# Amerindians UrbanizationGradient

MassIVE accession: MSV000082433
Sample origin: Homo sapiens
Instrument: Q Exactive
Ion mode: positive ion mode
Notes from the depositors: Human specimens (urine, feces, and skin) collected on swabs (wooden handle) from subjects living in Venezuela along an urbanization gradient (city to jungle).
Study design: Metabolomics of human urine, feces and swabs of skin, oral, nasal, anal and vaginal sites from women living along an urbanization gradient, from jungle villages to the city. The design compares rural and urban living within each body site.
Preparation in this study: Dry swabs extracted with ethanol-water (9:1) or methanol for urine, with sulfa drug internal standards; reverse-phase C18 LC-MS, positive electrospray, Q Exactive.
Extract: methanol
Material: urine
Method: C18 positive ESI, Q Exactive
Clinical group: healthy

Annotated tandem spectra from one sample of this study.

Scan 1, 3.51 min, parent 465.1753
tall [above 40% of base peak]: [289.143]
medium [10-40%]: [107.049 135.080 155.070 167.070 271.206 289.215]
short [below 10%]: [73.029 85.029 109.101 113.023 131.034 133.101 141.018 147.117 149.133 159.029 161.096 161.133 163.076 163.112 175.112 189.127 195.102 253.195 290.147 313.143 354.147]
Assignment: Likely formula C23H28O10 ([M+H]+, ion C23H29O10+). Estimated probability 0.98.
Annotated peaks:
  85.029 C4H5O2+
  107.049 C7H7O+
  113.023 C5H5O3+
  135.080 C9H11O+
  141.018 C6H5O4+
  155.070 C8H11O3+
  161.096 C11H13O+
  167.070 C9H11O3+
  175.112 C12H15O+
  189.127 C13H17O+
  195.102 C11H15O3+
  271.206 C19H27O+ loss of C4H2O9
  289.143 C17H21O4+ loss of C6H8O6
  313.143 C19H21O4+ loss of C4H8O6

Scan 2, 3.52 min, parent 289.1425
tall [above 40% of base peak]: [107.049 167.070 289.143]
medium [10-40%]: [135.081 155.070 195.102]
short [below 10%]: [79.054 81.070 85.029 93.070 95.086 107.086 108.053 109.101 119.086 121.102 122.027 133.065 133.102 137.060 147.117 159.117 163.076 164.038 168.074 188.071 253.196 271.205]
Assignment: Likely formula C17H20O4 ([M+H]+, ion C17H21O4+). Class: Linear 1,3-diarylpropanoids. Estimated probability 1.00.
Structure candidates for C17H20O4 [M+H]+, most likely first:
  COc1cc(O)c(CCCc2ccc(O)cc2)c(OC)c1 (in silico), p=0.10
  COc1cc(O)cc(OC)c1CCCc1ccc(O)cc1 (in silico), p=0.04
  not listed, p=0.86
Annotated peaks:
  81.070 C6H9+
  95.086 C7H11+ loss of C10H10O4
  107.049 C7H7O+ loss of C10H14O3
  135.081 C9H11O+ loss of C8H10O3
  147.117 C11H15+ loss of C6H6O4
  155.070 C8H11O3+ loss of C9H10O
  163.076 C10H11O2+ loss of C7H10O2
  167.070 C9H11O3+ loss of C8H10O
  195.102 C11H15O3+ loss of C6H6O
  289.143 C17H21O4+ precursor

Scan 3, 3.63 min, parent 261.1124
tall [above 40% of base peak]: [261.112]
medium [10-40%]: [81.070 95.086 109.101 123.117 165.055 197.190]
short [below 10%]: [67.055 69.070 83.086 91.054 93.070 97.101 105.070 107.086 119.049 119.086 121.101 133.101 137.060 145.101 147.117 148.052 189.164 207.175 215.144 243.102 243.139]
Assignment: Composition C15H17O4+; not identified further. Estimated probability 1.00.
Annotated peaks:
  67.055 C5H7+ loss of C10H10O4
  69.070 C5H9+ loss of C10H8O4
  81.070 C6H9+ loss of C9H8O4
  83.086 C6H11+ loss of C9H6O4
  91.054 C7H7+ loss of C8H10O4
  93.070 C7H9+ loss of C8H8O4
  95.086 C7H11+ loss of C8H6O4
  97.101 C7H13+ loss of C8H4O4
  105.070 C8H9+ loss of C7H8O4
  107.086 C8H11+ loss of C7H6O4
  109.101 C8H13+ loss of C7H4O4
  119.049 C8H7O+ loss of C7H10O3
  119.086 C9H11+ loss of C6H6O4
  121.101 C9H13+ loss of C6H4O4
  133.101 C10H13+ loss of C5H4O4
  137.060 C8H9O2+ loss of C7H8O2
  145.101 C11H13+ loss of C4H4O4
  147.117 C11H15+ loss of C4H2O4
  148.052 C9H8O2+•
  165.055 C9H9O3+ loss of C6H8O
  243.102 C15H15O3+ loss of H2O
  261.112 C15H17O4+ precursor
